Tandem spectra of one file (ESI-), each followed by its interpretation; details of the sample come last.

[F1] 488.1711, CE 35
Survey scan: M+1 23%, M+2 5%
mz:74.0244 int:276 C2H4NO2-
mz:78.9588 int:203
mz:99.0560 int:260 C4H7N2O-
mz:128.0349 int:793 C5H6NO3-
mz:143.0459 int:999 C5H7N2O3-
mz:146.0456 int:193 C5H8NO4-
mz:149.9693 int:180
mz:149.9775 int:190
mz:149.9855 int:210 C3H4NO4S-
mz:149.9946 int:159
mz:150.0021 int:135 C7H4NOS-
mz:150.0109 int:183
mz:153.0666 int:119 C7H9N2O2-
mz:179.0461 int:320 C8H7N2O3-
mz:210.0882 int:289 C9H12N3O3-
mz:254.0788 int:284 C12H14O6-•
mz:272.0888 int:366 C10H14N3O6-
mz:488.1708 int:551 C20H30N3O9S- precursor
Interpretation: Ion C20H30N3O9S-, likely [M-H]- of C20H31N3O9S; structure open. Likely class: Carboxylic acids and derivatives. Observed at 312 s.

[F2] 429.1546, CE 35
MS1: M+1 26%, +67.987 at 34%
mz:74.0244 int:133 C2H4NO2-
mz:116.0502 int:421 C8H6N-
mz:130.0658 int:135 C9H8N-
mz:149.9654 int:84
mz:149.9733 int:112
mz:149.9823 int:197
mz:149.9898 int:187
mz:149.9982 int:164
mz:150.0059 int:106
mz:159.0930 int:94 C10H11N2-
mz:203.0821 int:999 C11H11N2O2-
mz:225.0643 int:523 C11H10N2NaO2-
mz:234.1302 int:89
mz:305.3324 int:87
mz:387.7120 int:97
mz:424.2458 int:83
mz:429.1542 int:203 C22H22N4NaO4- precursor
Interpretation: Composition C22H22N4NaO4-; not identified further. Another ion of the same compound would help confirm this. Observed at 326 s.

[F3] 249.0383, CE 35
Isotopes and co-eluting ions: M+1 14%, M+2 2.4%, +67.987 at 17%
mz:57.9754 int:509
mz:72.9929 int:101 C2HO3- (loss of C8H9NaO3)
mz:112.9853 int:816 C2H2NaO4- (loss of C8H8O2)
mz:114.8658 int:59
mz:119.0499 int:241 C8H7O- (loss of C2H3NaO5)
mz:126.0162 int:68
mz:135.0448 int:373 C8H7O2- (loss of C2H3NaO4)
mz:152.9174 int:80
mz:163.0398 int:295 C9H7O3- (loss of CH3NaO3)
mz:180.9126 int:115
mz:181.0502 int:999 C9H9O4- (loss of CHNaO2)
Interpretation: Composition C10H10NaO6-; not identified further. Another ion of the same compound would help confirm this. Observed at 336 s.

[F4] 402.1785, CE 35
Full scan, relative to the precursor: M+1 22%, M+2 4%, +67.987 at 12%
mz:74.0244 int:516 C2H4NO2-
mz:87.0560 int:999 C3H7N2O-
mz:101.0719 int:52 C4H9N2O-
mz:110.0244 int:164 C5H4NO2-
mz:113.0354 int:162 C4H5N2O2-
mz:125.0350 int:58 C5H5N2O2-
mz:127.0514 int:63 C5H7N2O2-
mz:131.0457 int:66 C4H7N2O3-
mz:141.0668 int:91 C6H9N2O2-
mz:158.0932 int:325 C6H12N3O2-
mz:172.1088 int:188 C7H14N3O2-
mz:195.0930 int:103 C13H11N2-
mz:198.0879 int:136 C8H12N3O3-
mz:229.1306 int:221 C9H17N4O3- (loss of C10H7NO2)
mz:239.0827 int:105 C14H11N2O2- (loss of C5H13N3O3)
mz:273.1204 int:167 C10H17N4O5- (loss of C9H7N)
mz:354.1882 int:48
mz:402.1781 int:841 C19H24N5O5- precursor
Interpretation: Ion C19H24N5O5-, likely [M-H]- of C19H25N5O5; structure open. Observed at 359 s.
Chance of each structure for C19H25N5O5 [M-H]-: CC(N)C(=O)NC(C)C(=O)NC(Cc1c[nH]c2ccccc12)C(=O)NCC(=O)O (in silico) 22%; something else 78%

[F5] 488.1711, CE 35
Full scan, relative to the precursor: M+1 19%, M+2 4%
mz:74.0245 int:195 C2H4NO2-
mz:86.0243 int:102 C3H4NO2-
mz:99.0561 int:184 C4H7N2O-
mz:128.0350 int:677 C5H6NO3-
mz:135.0561 int:89 C7H7N2O-
mz:143.0459 int:999 C5H7N2O3-
mz:146.0457 int:104 C5H8NO4-
mz:160.0073 int:153 C5H6NO3S-
mz:177.0336 int:88
mz:179.0459 int:256 C8H7N2O3-
mz:210.0881 int:205 C9H12N3O3-
mz:254.0781 int:299 C10H12N3O5-
mz:272.0887 int:432 C10H14N3O6-
mz:288.0653 int:99 C10H14N3O5S-
mz:306.0770 int:357 C18H12NO4- (loss of C2H18N2O5S)
mz:365.7203 int:73
mz:470.1601 int:78 C20H28N3O8S- (loss of H2O)
mz:488.1697 int:592 C20H30N3O9S- precursor
Interpretation: Ion C20H30N3O9S-, likely [M-H]- of C20H31N3O9S; structure open. Likely class: Carboxylic acids and derivatives. Observed at 366 s.

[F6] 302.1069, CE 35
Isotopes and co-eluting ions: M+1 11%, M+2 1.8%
mz:86.0835 int:41
mz:101.9407 int:66
mz:107.0500 int:65 C7H7O- (loss of C6H13NO4S)
mz:120.0122 int:999 C3H6NO2S- (loss of C10H14O3)
mz:125.0607 int:64 C7H9O2- (loss of C6H11NO3S)
mz:163.0759 int:69 C10H11O2- (loss of C3H9NO3S)
mz:215.0743 int:54 C10H15O3S- (loss of C3H5NO2)
Interpretation: Best ion formula, uncertain: C13H20NO5S-. Observed at 372 s.

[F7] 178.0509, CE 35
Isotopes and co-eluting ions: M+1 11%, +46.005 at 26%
mz:66.0694 int:232
mz:84.9500 int:281
mz:134.0609 int:999 C8H8NO- (loss of CO2)
mz:163.9138 int:249
mz:178.0509 int:543 C9H8NO3- precursor
Interpretation: Ion C9H8NO3-, likely [M-H]- of C9H9NO3; structure open. Observed at 375 s.
Chance of each structure for C9H9NO3 [M-H]-: 4-Acetamidobenzoic acid, CC(=O)Nc1ccc(C(=O)O)cc1 30%; Hippuric acid, O=C(O)CNC(=O)c1ccccc1 3%; something else 67%

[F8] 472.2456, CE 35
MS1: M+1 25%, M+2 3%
mz:58.0297 int:65 C2H4NO-
mz:121.0295 int:152 C7H5O2-
mz:163.0400 int:57 C9H7O3-
mz:169.7935 int:50
mz:186.1607 int:55 C9H20N3O-
mz:196.2411 int:51
mz:212.8032 int:60
mz:224.7988 int:56
mz:228.1725 int:89
mz:308.1976 int:526 C16H26N3O3- (loss of C9H8O3)
mz:350.2072 int:137 C18H28N3O4- (loss of C7H6O2)
mz:368.3078 int:67
mz:391.9172 int:53
mz:407.1529 int:54
mz:472.2451 int:999 C25H34N3O6- precursor
Interpretation: Composition C25H34N3O6-; not identified further. Likely class: Phenols. Observed at 377 s.

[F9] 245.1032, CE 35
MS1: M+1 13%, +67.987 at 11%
mz:51.9348 int:105
mz:59.0135 int:205 C2H3O2- (loss of C9H14O4)
mz:71.0136 int:184 C3H3O2- (loss of C8H14O4)
mz:83.0499 int:310 C5H7O- (loss of C6H10O5)
mz:85.0292 int:219 C4H5O2- (loss of C7H12O4)
mz:96.0736 int:103
mz:101.0606 int:728 C5H9O2- (loss of C6H8O4)
mz:105.0340 int:123 C7H5O- (loss of C4H12O5)
mz:110.0372 int:145 C6H6O2-•
mz:121.0654 int:123 C8H9O- (loss of C3H8O5)
mz:139.0763 int:307 C8H11O2- (loss of C3H6O4)
mz:151.0879 int:132
mz:176.9603 int:113
mz:234.1736 int:136
mz:245.1030 int:999 C11H17O6- precursor
Interpretation: Best ion formula, uncertain: C11H17O6-. Observed at 379 s.

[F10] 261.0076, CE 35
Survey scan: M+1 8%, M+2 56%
mz:59.0135 int:352 C2H3O2-
mz:74.9706 int:79
mz:79.9572 int:168
mz:91.0550 int:147 C7H7- (loss of C2H2O7S)
mz:100.9332 int:121
mz:102.9332 int:686
mz:109.0294 int:128 C6H5O2- (loss of C3H4O5S)
mz:114.0558 int:166
mz:119.0502 int:95 C8H7O- (loss of CH2O6S)
mz:135.0448 int:142 C8H7O2- (loss of CH2O5S)
mz:137.0603 int:483 C8H9O2- (loss of CO5S)
mz:143.1189 int:80
mz:146.9229 int:196
mz:150.0557 int:88
mz:155.0860 int:100
mz:174.9439 int:78
mz:181.0502 int:999 C9H9O4- (loss of SO3)
mz:261.0077 int:495 C9H9O7S- precursor
Interpretation: Ion C9H9O7S-, likely [M-H]- of C9H10O7S; structure open. Likely class: Phenylpropanoic acids. Observed at 416 s.
Chance of each structure for C9H10O7S [M-H]-: 3-(3-hydroxy-4-sulfooxyphenyl)propanoic acid, O=C(O)CCc1ccc(OS(=O)(=O)O)c(O)c1 10%; Dihydro caffeic acid 3-O-sulfate, O=C(O)CCc1ccc(O)c(OS(=O)(=O)O)c1 7%; something else 83%

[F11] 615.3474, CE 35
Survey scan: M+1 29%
mz:74.0245 int:347 C2H4NO2-
mz:115.0510 int:205 C4H7N2O2-
mz:118.0503 int:142 C4H8NO3-
mz:129.1031 int:302 C6H13N2O-
mz:167.1180 int:105 C9H15N2O-
mz:168.1139 int:169 C8H14N3O-
mz:173.0926 int:194 C7H13N2O3-
mz:181.0976 int:110 C9H13N2O2-
mz:186.1250 int:235 C8H16N3O2-
mz:189.0244 int:105 C3H9O9-
mz:210.1245 int:929 C10H16N3O2-
mz:228.1349 int:999 C10H18N3O3-
mz:243.1828 int:214 C11H23N4O2-
mz:257.2000 int:121
mz:356.2647 int:227 C15H32N8O2-•
mz:524.2818 int:104 C23H38N7O7- (loss of C3H9NO2)
mz:541.3087 int:570 C23H41N8O7- (loss of C3H6O2)
mz:615.3467 int:829 C26H47N8O9- precursor
Interpretation: Composition C26H47N8O9-; not identified further. Likely class: Carboxylic acids and derivatives. Observed at 427 s.

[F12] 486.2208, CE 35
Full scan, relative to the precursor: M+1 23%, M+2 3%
mz:50.0668 int:121
mz:61.9109 int:109
mz:62.0410 int:114
mz:128.0350 int:124 C5H6NO3-
mz:129.0667 int:158 C5H9N2O2-
mz:130.0871 int:282 C6H12NO2-
mz:141.8675 int:125
mz:197.1295 int:391 C10H17N2O2-
mz:200.9248 int:121
mz:241.1192 int:999 C11H17N2O4-
mz:276.1349 int:163 C14H18N3O3-
mz:338.1360 int:594 C17H22O7-•
mz:468.2077 int:418 C20H30N5O8- (loss of H2O)
Interpretation: Ion C20H32N5O9-, likely [M-H]- of C20H33N5O9; structure open. Observed at 441 s.

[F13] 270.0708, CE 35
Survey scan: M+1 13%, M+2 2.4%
mz:120.0452 int:59 C7H6NO- (loss of C7H6N2S)
mz:148.0097 int:390 C7H4N2S-•
mz:149.0176 int:999 C7H5N2S- (loss of C7H7NO)
mz:188.7990 int:40
mz:215.9139 int:41
mz:236.0829 int:54 C14H10N3O- (loss of H2S)
mz:270.0703 int:296 C14H12N3OS- precursor
Interpretation: Ion C14H12N3OS-, likely [M-H]- of C14H13N3OS; structure open. Observed at 446 s.
Chance of each structure for C14H13N3OS [M-H]-: Cc1c(CSc2nc3ccccc3[nH]2)[nH]ccc1=O 22%; something else 78%

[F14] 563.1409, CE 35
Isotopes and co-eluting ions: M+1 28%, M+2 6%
mz:56.8978 int:60
mz:172.1456 int:50
mz:296.0695 int:62
mz:297.0769 int:130 C17H13O5-
mz:311.0563 int:112 C17H11O6-
mz:323.0561 int:94 C18H11O6-
mz:325.0716 int:114 C18H13O6-
mz:352.2558 int:55
mz:353.0435 int:104
mz:353.0666 int:999 C19H13O7-
mz:365.0664 int:128 C20H13O7- (loss of C6H14O7)
mz:379.0829 int:53
mz:382.1914 int:56
mz:383.0772 int:653 C20H15O8- (loss of C6H12O6)
mz:395.0758 int:57 C21H15O8- (loss of C5H12O6)
mz:443.0990 int:225
mz:473.1086 int:188 C23H21O11- (loss of C3H6O3)
mz:563.1400 int:850 C26H27O14- precursor
Interpretation: Isoschaftoside, O=c1cc(-c2ccc(O)cc2)oc2c(C3OC(CO)C(O)C(O)C3O)c(O)c(C3OCC(O)C(O)C3O)c(O)c12 or a close isomer (C26H28O14, [M-H]-). Likely class: Flavonoids. Observed at 448 s.
Chance of each structure for C26H28O14 [M-H]-: Schaftoside, O=c1cc(-c2ccc(O)cc2)oc2c(C3OCC(O)C(O)C3O)c(O)c(C3OC(CO)C(O)C(O)C3O)c(O)c12 30%; Isoschaftoside, O=c1cc(-c2ccc(O)cc2)oc2c(C3OC(CO)C(O)C(O)C3O)c(O)c(C3OCC(O)C(O)C3O)c(O)c12 30%; something else 40%

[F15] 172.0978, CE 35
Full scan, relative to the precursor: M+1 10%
mz:51.0142 int:128
mz:54.9713 int:127
mz:61.9880 int:178
mz:83.9305 int:165
mz:108.9459 int:170
mz:128.1086 int:181 C7H14NO- (loss of CO2)
mz:130.0870 int:999 C6H12NO2- (loss of C2H2O)
mz:131.9714 int:143
mz:172.0974 int:265 C8H14NO3- precursor
Interpretation: Composition C8H14NO3-; not identified further. Observed at 450 s.

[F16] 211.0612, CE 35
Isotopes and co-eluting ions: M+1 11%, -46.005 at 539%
mz:106.0420 int:241 C7H6O-•
mz:119.0499 int:377 C8H7O- (loss of C2H4O4)
mz:121.0655 int:999 C8H9O- (loss of C2H2O4)
mz:165.0554 int:776 C9H9O3- (loss of CH2O2)
Interpretation: Composition C10H11O5-; not identified further. Likely class: Phenylpropanoic acids. Observed at 451 s.

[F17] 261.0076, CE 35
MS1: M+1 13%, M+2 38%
mz:59.0136 int:573 C2H3O2-
mz:71.0500 int:166
mz:79.9571 int:233
mz:81.9612 int:85
mz:100.9335 int:211
mz:101.0607 int:301
mz:102.9333 int:615
mz:109.0293 int:132 C6H5O2- (loss of C3H4O5S)
mz:115.0397 int:564 C5H7O3- (loss of C4H2O4S)
mz:119.0498 int:168 C8H7O- (loss of CH2O6S)
mz:135.0448 int:210 C8H7O2- (loss of CH2O5S)
mz:137.0607 int:582 C8H9O2- (loss of CO5S)
mz:139.1621 int:88
mz:146.9231 int:226
mz:147.0451 int:137
mz:165.0555 int:210 C9H9O3- (loss of O4S)
mz:181.0502 int:999 C9H9O4- (loss of SO3)
mz:261.0074 int:582 C9H9O7S- precursor
Interpretation: Ion C9H9O7S-, likely [M-H]- of C9H10O7S; structure open. Observed at 453 s.
Chance of each structure for C9H10O7S [M-H]-: 3-(3-hydroxy-4-sulfooxyphenyl)propanoic acid, O=C(O)CCc1ccc(OS(=O)(=O)O)c(O)c1 10%; Dihydro caffeic acid 3-O-sulfate, O=C(O)CCc1ccc(O)c(OS(=O)(=O)O)c1 7%; something else 83%

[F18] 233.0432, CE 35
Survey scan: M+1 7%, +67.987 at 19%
mz:72.9928 int:171 C2HO3- (loss of C8H9NaO2)
mz:79.9570 int:90
mz:96.9597 int:229
mz:119.0499 int:288 C8H7O- (loss of C2H3NaO4)
mz:121.0658 int:81 C8H9O- (loss of C2HNaO4)
mz:136.9322 int:55
mz:147.0448 int:621 C9H7O2- (loss of CH3NaO3)
mz:149.9684 int:47
mz:149.9762 int:79
mz:149.9841 int:104
mz:149.9921 int:77
mz:149.9996 int:62
mz:150.0079 int:52
mz:164.9268 int:69
mz:165.0554 int:999 C9H9O3- (loss of CHNaO2)
mz:187.0372 int:53 C9H8NaO3- (loss of CH2O2)
Interpretation: Composition C10H10NaO5-; not identified further. Another ion of the same compound would help confirm this. Observed at 454 s.

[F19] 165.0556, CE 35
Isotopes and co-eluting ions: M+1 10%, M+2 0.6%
mz:72.9928 int:461 C2HO3- (loss of C7H8)
mz:74.0007 int:55
mz:91.0550 int:61 C7H7- (loss of C2H2O3)
mz:96.9598 int:83
mz:101.0393 int:93 C8H5- (loss of CH2O2 + H2O)
mz:117.0342 int:49 C8H5O- (loss of CH4O2)
mz:119.0499 int:534 C8H7O- (loss of CH2O2)
mz:121.0290 int:74
mz:121.0656 int:45
mz:147.0448 int:999 C9H7O2- (loss of H2O)
mz:165.0554 int:311 C9H9O3- precursor
Interpretation: Putatively 3-phenyllactic acid (C9H10O3, [M-H]-): O=C(O)C(O)Cc1ccccc1 May be an in-source fragment of F16. Observed at 454 s.

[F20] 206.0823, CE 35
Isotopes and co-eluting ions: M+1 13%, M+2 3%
mz:57.0707 int:232
mz:58.0296 int:573 C2H4NO- (loss of C9H8O2)
mz:64.0088 int:271
mz:91.0547 int:339 C7H7- (loss of C4H5NO3)
mz:100.9320 int:238
mz:112.8427 int:252
mz:160.0692 int:544
mz:164.0715 int:999 C9H10NO2- (loss of C2H2O)
mz:206.0818 int:449 C11H12NO3- precursor
Interpretation: Ion C11H12NO3-, likely [M-H]- of C11H13NO3; structure open. Observed at 464 s.
Chance of each structure for C11H13NO3 [M-H]-: N-acetylphenylalanine, CC(=O)NC(Cc1ccccc1)C(=O)O 30%; something else 70%

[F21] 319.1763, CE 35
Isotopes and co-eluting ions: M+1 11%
mz:59.0135 int:281 C2H3O2-
mz:115.0397 int:999 C5H7O3-
mz:124.9729 int:89 CHO7- (loss of C14H26)
mz:134.9543 int:90
mz:136.8935 int:81
mz:319.1758 int:108 C15H27O7- precursor
Interpretation: Best ion formula, uncertain: C15H27O7-. Observed at 485 s.

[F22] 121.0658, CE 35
mz:58.9602 int:141
mz:75.0085 int:421
mz:92.0265 int:999 C6H4O-•
Interpretation: Composition C8H9O-; not identified further. Observed at 501 s.

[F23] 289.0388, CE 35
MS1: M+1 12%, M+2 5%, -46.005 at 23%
mz:121.0291 int:230 C7H5O2- (loss of C4H8O5S)
mz:121.0656 int:213 C8H9O- (loss of C3H4O6S)
mz:147.0086 int:43
mz:149.0606 int:109 C9H9O2- (loss of C2H4O5S)
mz:193.0504 int:999 C10H9O4- (loss of CH4O3S)
Interpretation: Formula only (level 4): ion C11H13O7S-; adduct uncertain. Observed at 501 s.

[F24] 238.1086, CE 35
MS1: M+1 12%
mz:66.0346 int:53 C4H4N- (loss of C8H12O4)
mz:94.0295 int:999 C5H4NO- (loss of C7H12O3)
mz:102.9567 int:44
mz:116.9283 int:40
mz:164.1075 int:96 C10H14NO- (loss of C2H2O3)
Interpretation: Ion C12H16NO4-, likely [M-H]- of C12H17NO4; structure open. Observed at 512 s.
Chance of each structure for C12H17NO4 [M-H]-: 1-(5-carboxypentyl)pyrraline, O=Cc1ccc(CO)n1CCCCCC(=O)O 17%; 2-[2-formyl-5-(hydroxymethyl)pyrrol-1-yl]hexanoic acid, CCCCC(C(=O)O)n1c(C=O)ccc1CO 6%; CC(C)CC(C(=O)O)n1c(C=O)ccc1CO (in silico) 5%; something else 72%

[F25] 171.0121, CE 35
mz:79.9570 int:999
mz:102.9565 int:96
mz:107.0499 int:235 C7H7O- (loss of O2S)
mz:127.0764 int:156
mz:132.0497 int:75
mz:140.0390 int:76
mz:149.9570 int:81
mz:149.9642 int:119
mz:149.9724 int:83
mz:149.9800 int:152
mz:149.9884 int:165
mz:149.9965 int:117
mz:150.0045 int:119
mz:171.0118 int:659 C7H7O3S- precursor
Interpretation: Ion C7H7O3S-, likely [M-H]- of C7H8O3S; structure open. Likely class: Benzene and substituted derivatives. Observed at 518 s.
Chance of each structure for C7H8O3S [M-H]-: p-Toluenesulfonic acid, Cc1ccc(S(=O)(=O)O)cc1 15%; 2-Methylbenzenesulfonic acid, Cc1ccccc1S(=O)(=O)O 15%; 3-methylbenzenesulfonic acid, Cc1cccc(S(=O)(=O)O)c1 4%; something else 66%

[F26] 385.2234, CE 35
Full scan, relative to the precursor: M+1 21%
mz:59.0135 int:78 C2H3O2-
mz:112.9853 int:129
mz:125.0968 int:168 C8H13O-
mz:167.1073 int:242 C10H15O2-
mz:169.0866 int:999 C9H13O3-
mz:211.0972 int:130 C11H15O4- (loss of C9H18O3)
mz:385.2229 int:451 C20H33O7- precursor
Interpretation: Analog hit: TXB2 | CCCCCC(O)C=CC1OC(O)CC(O)C1CC=CCCCC(=O)O | [M-H]- | delta +15.9949 | +O. So [M-H]- of C20H34O7. Reads as an extra oxygen (hydroxylated or oxidized form). Treat the relationship as a lead only. Observed at 547 s.

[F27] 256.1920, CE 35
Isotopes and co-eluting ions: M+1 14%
mz:100.9534 int:157
mz:120.9984 int:166
mz:195.1749 int:430 C13H23O- (loss of CH3NO2)
mz:239.1654 int:375 C14H23O3- (loss of NH3)
mz:256.1916 int:999 C14H26NO3- precursor
Interpretation: Composition C14H26NO3-; not identified further. Observed at 573 s.
Chance of each structure for C14H27NO3 [M-H]-: 3-amino-5-methyl-4-oxo-5-propyldecanoic acid, CCCCCC(C)(CCC)C(=O)C(N)CC(=O)O 8%; N-Lauroylglycine, CCCCCCCCCCCC(=O)NCC(=O)O 5%; something else 87%

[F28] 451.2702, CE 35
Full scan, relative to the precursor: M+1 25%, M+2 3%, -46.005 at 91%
mz:405.2643 int:999 C24H37O5- (loss of CH2O2)
Interpretation: Composition C25H39O7-; not identified further. Likely class: Steroids and steroid derivatives. Observed at 581 s.

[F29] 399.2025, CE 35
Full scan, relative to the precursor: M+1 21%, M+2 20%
mz:59.0135 int:637 C2H3O2-
mz:61.9881 int:125
mz:71.0135 int:274 C3H3O2-
mz:73.0291 int:518 C3H5O2-
mz:79.9570 int:638
mz:96.9597 int:569
mz:101.0241 int:585 C4H5O3-
mz:101.0605 int:345 C5H9O2-
mz:104.9285 int:160
mz:109.0656 int:130 C7H9O-
mz:113.0605 int:231 C6H9O2-
mz:115.0763 int:141 C6H11O2-
mz:127.0763 int:479 C7H11O2-
mz:139.0763 int:147 C8H11O2-
mz:143.0709 int:145 C7H11O3-
mz:205.1079 int:999 C9H17O5- (loss of C11H14O3)
mz:353.1966 int:793 C19H29O6- (loss of CH2O2)
mz:362.4019 int:130
Interpretation: Composition C20H31O8-; not identified further. Observed at 583 s.

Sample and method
Source: Homo sapiens
Mass spectrometer: Thermo Fusion Tribrid Orbitrap
Study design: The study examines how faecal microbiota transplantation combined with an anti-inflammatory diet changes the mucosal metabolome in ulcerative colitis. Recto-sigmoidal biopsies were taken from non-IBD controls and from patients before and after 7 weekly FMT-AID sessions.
Run details: treatment: before FMT-AID; clinical group: ulcerative colitis; material: colon biopsy; chromatography: Reversed phase; ACQUITY UPLC CSH C18 (100 x 1 mm, 1.7 um); factor: Pre-FMT
Study: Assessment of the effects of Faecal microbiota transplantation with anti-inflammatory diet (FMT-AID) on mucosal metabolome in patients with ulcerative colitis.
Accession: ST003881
